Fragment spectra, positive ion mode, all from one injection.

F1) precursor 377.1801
[359.185 8]
[359.147 10]
[197.132 11] [C15H17+]
[191.091 11] [C8H15O5+]
[187.097 13] [C9H15O4+]
[183.117 20] [C14H15+]
[175.111 7] [C12H15O+]
[173.081 18] [C8H13O4+]
[169.086 14] [C9H13O3+]
[161.096 6] [C11H13O+]
[155.070 32] [C8H11O3+]
[147.080 8] [C10H11O+]
[145.101 9]
[135.080 7] [C9H11O+]
[133.101 9]
[131.086 10]
[123.080 6] [C8H11O+]
[121.102 6]
[121.065 8] [C8H9O+]
[119.086 11] [C9H11+]
[117.070 6] [C9H9+]
[111.045 6] [C6H7O2+]
[109.065 11] [C7H9O+]
[107.086 10] [C8H11+]
[107.049 7] [C7H7O+]
[105.070 12] [C8H9+]
[105.055 21] [C4H9O3+]
[101.060 67] [C5H9O2+]
[95.086 10] [C7H11+]
[95.050 7] [C6H7O+]
[93.070 11] [C7H9+]
[91.055 10] [C7H7+]
[87.045 93] [C4H7O2+]
[83.050 100] [C5H7O+]
[81.070 11] [C6H9+]
[79.055 6] [C6H7+]
What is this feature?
Likely formula C17H28O9 ([M+H]+, ion C17H29O9+). It comes off at 6.8 min.

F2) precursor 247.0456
[247.046 100] [C10H15O3S2+ (precursor)]
[232.022 50] [C9H12O3S2+•]
[230.043 26] [C10H14O2S2+•]
[229.122 6]
[229.084 3]
[216.999 12] [C8H9O3S2+ (C2H6 lost)]
[215.019 46] [C9H11O2S2+ (CH4O lost)]
[214.012 12] [C9H10O2S2+•]
[201.127 6]
[201.092 2]
[198.988 2] [C8H7O2S2+ (C2H8O lost)]
[191.070 3]
[187.112 7]
[184.055 19] [C9H12O2S+•]
[181.032 6] [C9H9O2S+ (CH6OS lost)]
[173.133 2]
[173.096 3]
[169.032 14] [C8H9O2S+ (C2H6OS lost)]
[159.117 3]
[159.080 3]
[147.081 3] [C10H11O+ (H4O2S2 lost)]
[145.101 3]
[145.065 2] [C10H9O+]
[133.101 3]
[131.086 3]
[124.087 7]
[123.044 3] [C7H7O2+]
[119.086 3] [C9H11+]
[109.029 5] [C6H5O2+]
[107.086 2] [C8H11+]
[105.070 3] [C8H9+]
[95.086 2] [C7H11+]
[95.050 2] [C6H7O+]
[93.070 3] [C7H9+]
[91.055 3] [C7H7+]
[81.070 2] [C6H9+]
Best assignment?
Likely formula C10H14O3S2 ([M+H]+, ion C10H15O3S2+). It comes off at 6.8 min.
Chance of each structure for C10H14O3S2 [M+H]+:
16% COc1cc([S+](C)[O-])c(OC)cc1SC (in silico)
84% something else

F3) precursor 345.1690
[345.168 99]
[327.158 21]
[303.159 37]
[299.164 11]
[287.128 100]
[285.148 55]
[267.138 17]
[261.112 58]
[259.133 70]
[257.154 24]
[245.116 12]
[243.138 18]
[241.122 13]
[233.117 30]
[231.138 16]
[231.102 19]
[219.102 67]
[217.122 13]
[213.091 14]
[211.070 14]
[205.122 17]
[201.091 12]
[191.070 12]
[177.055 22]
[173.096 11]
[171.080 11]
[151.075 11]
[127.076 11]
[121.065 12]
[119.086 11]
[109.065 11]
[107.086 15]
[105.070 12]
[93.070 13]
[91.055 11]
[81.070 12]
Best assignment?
No confident match or formula. It comes off at 6.8 min.

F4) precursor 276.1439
[276.144 20] [C12H22NO6+ (precursor)]
[259.118 83] [C12H19O6+ (NH3 lost)]
[258.116 3]
[241.144 15]
[241.106 8]
[235.132 3]
[227.128 4]
[223.133 14]
[209.118 4]
[195.138 4]
[191.092 3]
[181.122 3]
[177.128 3]
[173.081 12] [C8H13O4+]
[167.107 21] [C10H15O2+]
[159.117 3]
[157.087 3]
[155.070 100] [C8H11O3+]
[149.096 11] [C10H13O+]
[144.081 5]
[139.112 3]
[133.102 3]
[131.086 7]
[129.055 7] [C6H9O3+]
[123.081 3]
[121.102 6]
[113.060 3]
[107.086 3]
[101.060 5] [C5H9O2+]
[97.065 10] [C6H9O+]
[95.086 6] [C7H11+]
[93.070 5] [C7H9+]
[87.045 22] [C4H7O2+]
[83.050 7] [C5H7O+]
[81.071 4] [C6H9+]
[79.055 4]
Annotation?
Composition C12H22NO6+; not identified further. It comes off at 6.9 min.

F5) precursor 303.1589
[303.158 100] [C18H23O4+ (precursor)]
[285.149 32] [C18H21O3+ (H2O lost)]
[267.138 11] [C18H19O2+ (2 H2O lost)]
[257.154 20] [C17H21O2+ (CH2O2 lost)]
[245.116 11]
[243.137 21] [C16H19O2+ (C2H4O2 lost)]
[231.101 43] [C14H15O3+ (C4H8O lost)]
[201.091 10] [C13H13O2+]
[173.096 10] [C12H13O+]
[171.080 19] [C12H11O+]
[169.101 9] [C13H13+]
[161.096 9] [C11H13O+]
[159.117 11] [C12H15+]
[159.081 10] [C11H11O+]
[157.102 9] [C12H13+]
[151.076 9] [C9H11O2+]
[149.096 12] [C10H13O+]
[147.080 11] [C10H11O+]
[145.101 11]
[143.086 9] [C11H11+]
[133.101 11]
[131.086 12]
[129.070 10] [C10H9+]
[121.101 9]
[121.065 10] [C8H9O+]
[119.086 13] [C9H11+]
[109.065 16] [C7H9O+]
[107.086 14] [C8H11+]
[107.050 10] [C7H7O+]
[105.070 17] [C8H9+]
[95.086 12] [C7H11+]
[95.050 12] [C6H7O+]
[93.070 13] [C7H9+]
[91.055 12] [C7H7+]
[81.070 13] [C6H9+]
[79.055 11] [C6H7+]
Best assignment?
Composition C18H23O4+; not identified further. It comes off at 6.9 min.

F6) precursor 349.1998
[349.200 100] [C20H29O5+ (precursor)]
[331.191 32] [C20H27O4+ (H2O lost)]
[331.153 14]
[313.180 19] [C20H25O3+ (2 H2O lost)]
[303.160 12] [C18H23O4+ (C2H6O lost)]
[295.168 14]
[207.101 15] [C12H15O3+]
[201.127 16] [C14H17O+]
[173.096 14] [C12H13O+]
[171.117 12] [C13H15+]
[161.096 13] [C11H13O+]
[159.117 13] [C12H15+]
[159.081 12] [C11H11O+]
[157.101 14] [C12H13+]
[149.096 14] [C10H13O+]
[147.080 14] [C10H11O+]
[145.101 15]
[143.085 13] [C11H11+]
[135.081 13] [C9H11O+]
[133.101 15]
[131.086 16]
[123.081 12] [C8H11O+]
[121.101 16]
[121.065 14] [C8H9O+]
[119.086 19] [C9H11+]
[117.070 12] [C9H9+]
[109.065 16] [C7H9O+]
[107.086 20] [C8H11+]
[107.050 14] [C7H7O+]
[105.070 20] [C8H9+]
[95.086 16] [C7H11+]
[95.050 15] [C6H7O+]
[93.070 22] [C7H9+]
[91.055 21] [C7H7+]
[81.071 24] [C6H9+]
[79.055 12] [C6H7+]
Which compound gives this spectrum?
Likely formula C20H28O5 ([M+H]+, ion C20H29O5+). It comes off at 6.9 min.

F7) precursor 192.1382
[192.138 16] [C12H18NO+ (precursor)]
[174.089 3]
[150.090 2]
[132.081 29] [C9H10N+ (C3H8O lost)]
[128.019 3]
[122.097 53] [C8H12N+ (C4H6O lost)]
[105.070 100] [C8H9+ (C4H9NO lost)]
What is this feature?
Likely formula C12H17NO ([M+H]+, ion C12H18NO+). It comes off at 6.9 min.
Chance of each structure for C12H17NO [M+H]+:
10% N-Phenethylisobutyramide, CC(C)C(=O)NCCc1ccccc1
3% C4 0 N-Acyl 2-phenylethylamine, CCCC(=O)NCCc1ccccc1
87% something else

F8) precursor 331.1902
[331.190 100] [C20H27O4+ (precursor)]
[313.180 51] [C20H25O3+ (H2O lost)]
[295.169 23] [C20H23O2+ (2 H2O lost)]
[211.112 29] [C15H15O+]
[185.133 50] [C14H17+]
[183.117 27] [C14H15+]
[171.117 24] [C13H15+]
[169.102 24] [C13H13+]
[167.107 45] [C10H15O2+]
[163.076 24] [C10H11O2+]
[161.096 27] [C11H13O+]
[159.117 38] [C12H15+]
[157.101 39] [C12H13+]
[149.096 65] [C10H13O+]
[147.081 27] [C10H11O+]
[145.101 47]
[143.085 29] [C11H11+]
[135.081 26] [C9H11O+]
[133.101 33]
[131.086 30]
[121.102 53]
[121.065 24] [C8H9O+]
[119.086 47] [C9H11+]
[117.070 24] [C9H9+]
[115.087 25]
[113.024 40] [C5H5O3+]
[109.102 23] [C8H13+]
[107.086 39] [C8H11+]
[105.070 43] [C8H9+]
[95.086 33] [C7H11+]
[95.050 24] [C6H7O+]
[93.070 48] [C7H9+]
[91.055 32] [C7H7+]
[85.029 30] [C4H5O2+]
[81.070 33] [C6H9+]
[79.055 31] [C6H7+]
Identity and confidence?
Composition C20H27O4+; not identified further. It comes off at 7.0 min.

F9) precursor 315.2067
[315.208 69] [C19H27N2O2+ (precursor)]
[297.185 5]
[297.151 3]
[183.116 3]
[173.096 3]
[159.117 3]
[159.081 3]
[157.101 3]
[151.112 3]
[149.096 3]
[147.092 100] [C9H11N2+]
[145.101 4]
[143.086 3]
[135.081 4] [C9H11O+]
[133.101 10]
[131.086 4]
[129.070 3]
[123.117 3]
[123.080 3]
[121.101 4]
[121.065 3]
[119.086 4]
[117.070 4]
[109.102 12] [C8H13+]
[109.065 6] [C7H9O+]
[107.086 9] [C8H11+]
[105.070 7] [C8H9+]
[97.065 3]
[95.086 4] [C7H11+]
[95.050 3]
[93.070 8] [C7H9+]
[91.055 6] [C7H7+]
[85.065 3]
[83.050 2]
[81.070 8] [C6H9+]
[79.055 5] [C6H7+]
What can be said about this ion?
Composition C19H27N2O2+; not identified further. It comes off at 7.0 min.

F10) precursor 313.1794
[313.181 100] [C20H25O3+ (precursor)]
[295.169 36]
[211.113 31]
[199.112 26]
[185.132 69] [C14H17+]
[183.117 32] [C14H15+]
[171.117 35] [C13H15+]
[169.101 31] [C13H13+]
[161.095 30] [C11H13O+]
[157.101 45] [C12H13+]
[155.086 27] [C12H11+]
[149.096 63] [C10H13O+]
[147.117 38] [C11H15+]
[147.080 38] [C10H11O+]
[145.101 50]
[143.085 43] [C11H11+]
[133.101 44]
[131.086 39]
[129.070 30] [C10H9+]
[123.080 36] [C8H11O+]
[121.101 58]
[121.065 37] [C8H9O+]
[119.086 54] [C9H11+]
[113.024 41]
[109.101 35] [C8H13+]
[109.065 49] [C7H9O+]
[107.086 53] [C8H11+]
[107.050 26] [C7H7O+]
[105.070 49] [C8H9+]
[95.086 56] [C7H11+]
[95.050 32] [C6H7O+]
[93.070 57] [C7H9+]
[91.055 51] [C7H7+]
[85.029 37] [C4H5O2+]
[81.071 50] [C6H9+]
[79.055 38] [C6H7+]
What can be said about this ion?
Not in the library, but it fragments like Gestodene (C#CC1(O)C=CC2C3CCC4=CC(=O)CCC4C3CCC21CC) offset by +1.9793 = +O -CH2. That gives C20H24O3 ([M+H]+). The formula is firmer than the structure. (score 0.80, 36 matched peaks) May be an in-source fragment of F8. It comes off at 7.0 min.

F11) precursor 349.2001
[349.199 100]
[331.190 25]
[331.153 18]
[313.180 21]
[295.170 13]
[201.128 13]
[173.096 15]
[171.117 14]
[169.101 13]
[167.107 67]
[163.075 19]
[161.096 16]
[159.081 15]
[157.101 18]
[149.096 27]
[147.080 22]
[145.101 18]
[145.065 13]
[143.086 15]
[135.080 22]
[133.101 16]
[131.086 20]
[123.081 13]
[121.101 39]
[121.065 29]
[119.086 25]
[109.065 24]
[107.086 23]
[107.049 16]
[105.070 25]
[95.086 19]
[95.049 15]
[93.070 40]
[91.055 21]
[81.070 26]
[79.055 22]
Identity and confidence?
Unassigned. It comes off at 7.0 min.

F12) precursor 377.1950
[377.195 100] [C21H29O6+ (precursor)]
[359.186 8] [C21H27O5+ (H2O lost)]
[359.147 7]
[183.117 10] [C14H15+]
[173.096 9] [C12H13O+]
[171.116 7] [C13H15+]
[169.101 7] [C13H13+]
[161.096 7] [C11H13O+]
[159.117 8] [C12H15+]
[157.101 9] [C12H13+]
[149.096 10] [C10H13O+]
[147.080 10] [C10H11O+]
[145.101 11]
[143.086 8] [C11H11+]
[137.096 7] [C9H13O+]
[135.080 10] [C9H11O+]
[133.101 10]
[131.086 12]
[129.070 11] [C10H9+]
[121.101 9]
[121.065 9] [C8H9O+]
[119.086 14] [C9H11+]
[117.070 10] [C9H9+]
[109.102 8] [C8H13+]
[109.065 16] [C7H9O+]
[107.086 12] [C8H11+]
[105.070 15] [C8H9+]
[101.060 7] [C5H9O2+]
[95.086 12] [C7H11+]
[95.050 13] [C6H7O+]
[93.070 13] [C7H9+]
[91.055 15] [C7H7+]
[87.045 13] [C4H7O2+]
[83.050 15] [C5H7O+]
[81.071 15] [C6H9+]
[79.055 12] [C6H7+]
What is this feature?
Likely formula C21H28O6 ([M+H]+, ion C21H29O6+). It comes off at 7.0 min.

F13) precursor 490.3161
[490.316 100] [C28H44NO6+ (precursor)]
[472.306 40] [C28H42NO5+ (H2O lost)]
[462.320 2]
[454.296 3]
[416.316 9] [C26H42NO3+ (C2H2O3 lost)]
[151.076 3]
[150.128 2]
[147.080 2]
[145.101 3]
[143.086 2]
[135.080 3]
[133.101 4]
[133.065 2]
[131.086 3]
[129.070 2]
[123.080 3]
[121.065 4] [C8H9O+]
[119.086 3]
[117.070 3]
[110.097 88] [C7H12N+]
[109.101 3]
[109.065 5] [C7H9O+]
[107.086 3]
[107.049 3]
[105.070 6] [C8H9+]
[104.107 2]
[97.065 2]
[95.086 4] [C7H11+]
[95.050 6] [C6H7O+]
[93.070 8] [C7H9+]
[91.055 5] [C7H7+]
[86.097 3]
[82.066 3]
[81.070 6] [C6H9+]
[81.034 3]
[79.055 4] [C6H7+]
What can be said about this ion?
Composition C28H44NO6+; not identified further. It comes off at 7.0 min.

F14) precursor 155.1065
[155.107 37] [C9H15O2+ (precursor)]
[137.096 22] [C9H13O+ (H2O lost)]
[113.964 3]
[113.060 8] [C6H9O2+ (C3H6 lost)]
[109.101 100] [C8H13+ (CH2O2 lost)]
[99.081 3]
[95.086 8] [C7H11+ (C2H4O2 lost)]
[95.050 4]
[81.070 9] [C6H9+ (C3H6O2 lost)]
Identity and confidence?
Likely formula C9H14O2 ([M+H]+, ion C9H15O2+). It comes off at 7.0 min.
Chance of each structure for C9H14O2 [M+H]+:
43% 2-nonen-4-olide, CCCCCC1C=CC(=O)O1
5% 2-butan-2-yl-2,3-dihydropyran-6-one, CCC(C)C1CC=CC(=O)O1
3% 2-butyl-3-methyl-2H-furan-5-one, CCCCC1OC(=O)C=C1C
49% something else

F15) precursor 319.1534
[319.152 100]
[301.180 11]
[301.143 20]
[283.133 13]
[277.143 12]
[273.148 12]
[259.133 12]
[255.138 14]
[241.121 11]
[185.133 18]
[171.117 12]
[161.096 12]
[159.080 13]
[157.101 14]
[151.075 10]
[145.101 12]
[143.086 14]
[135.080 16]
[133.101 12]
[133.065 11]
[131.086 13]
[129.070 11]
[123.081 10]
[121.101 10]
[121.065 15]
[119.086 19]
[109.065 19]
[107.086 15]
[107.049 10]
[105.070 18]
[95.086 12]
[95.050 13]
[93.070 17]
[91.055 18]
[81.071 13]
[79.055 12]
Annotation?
No annotation. It comes off at 7.0 min.

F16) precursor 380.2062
[363.180 3]
[345.170 100] [C20H25O5+ (H2O + NH3 lost)]
[327.159 13] [C20H23O4+ (2 H2O + NH3 lost)]
[317.173 2]
[309.148 2]
[303.159 39] [C18H23O4+ (C2H7NO2 lost)]
[299.164 9] [C19H23O3+ (CH7NO3 lost)]
[287.128 81] [C17H19O4+ (C3H11NO2 lost)]
[285.148 34] [C18H21O3+ (C2H9NO3 lost)]
[281.154 3]
[269.118 2]
[267.138 7] [C18H19O2+]
[261.146 2]
[261.112 38] [C15H17O4+]
[259.133 31] [C16H19O3+]
[257.153 10] [C17H21O2+]
[245.117 5] [C15H17O3+]
[243.138 8] [C16H19O2+]
[241.123 5]
[239.143 2]
[233.117 11] [C14H17O3+]
[231.137 6] [C15H19O2+]
[231.102 11] [C14H15O3+]
[219.102 27] [C13H15O3+]
[217.122 3]
[215.107 3]
[213.091 5]
[205.122 7] [C13H17O2+]
[201.091 4]
[193.086 2]
[191.070 4] [C11H11O3+]
[177.091 3]
[177.055 4]
[151.075 3]
[127.075 5] [C7H11O2+]
[107.086 3]
What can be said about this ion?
Likely formula C20H26O6 ([M+NH4]+, ion C20H30NO6+). It comes off at 7.1 min.

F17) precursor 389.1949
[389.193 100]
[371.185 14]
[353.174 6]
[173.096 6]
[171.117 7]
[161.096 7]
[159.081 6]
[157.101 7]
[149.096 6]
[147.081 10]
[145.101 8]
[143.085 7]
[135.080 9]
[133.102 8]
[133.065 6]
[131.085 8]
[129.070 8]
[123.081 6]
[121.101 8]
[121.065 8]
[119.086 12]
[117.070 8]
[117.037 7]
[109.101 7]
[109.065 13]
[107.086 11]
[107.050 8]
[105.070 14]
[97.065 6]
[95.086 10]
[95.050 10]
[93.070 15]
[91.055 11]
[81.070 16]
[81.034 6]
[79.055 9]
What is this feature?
Not annotated. It comes off at 7.1 min.

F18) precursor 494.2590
[494.259 16] [C22H40NO11+ (precursor)]
[476.394 9]
[458.384 7]
[440.372 18]
[363.164 16]
[345.155 17] [C16H25O8+]
[323.102 24]
[313.117 19]
[281.092 13]
[277.128 25] [C12H21O7+]
[269.128 8]
[259.117 48] [C12H19O6+]
[241.107 13] [C12H17O5+]
[191.091 17] [C8H15O5+]
[180.066 8] [C9H10NO3+]
[178.050 45] [C9H8NO3+]
[173.081 31] [C8H13O4+]
[155.070 100] [C8H11O3+]
[148.076 9]
[147.081 11] [C10H11O+]
[145.102 9]
[136.076 12]
[135.081 8] [C9H11O+]
[131.086 8]
[121.065 8] [C8H9O+]
[117.071 11] [C9H9+]
[109.065 8] [C7H9O+]
[107.086 11] [C8H11+]
[105.070 11] [C8H9+]
[105.055 11] [C4H9O3+]
[95.050 13] [C6H7O+]
[93.070 8] [C7H9+]
[91.055 8] [C7H7+]
[87.045 45] [C4H7O2+]
[86.097 19]
[81.071 14] [C6H9+]
Annotation?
Composition C22H40NO11+; not identified further. It comes off at 7.1 min.

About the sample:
Source given for the study: environmental samples
Instrument: Q Exactive
Method: IODA acquisition, positive mode
Material: seawater dissolved organic matter
Dataset: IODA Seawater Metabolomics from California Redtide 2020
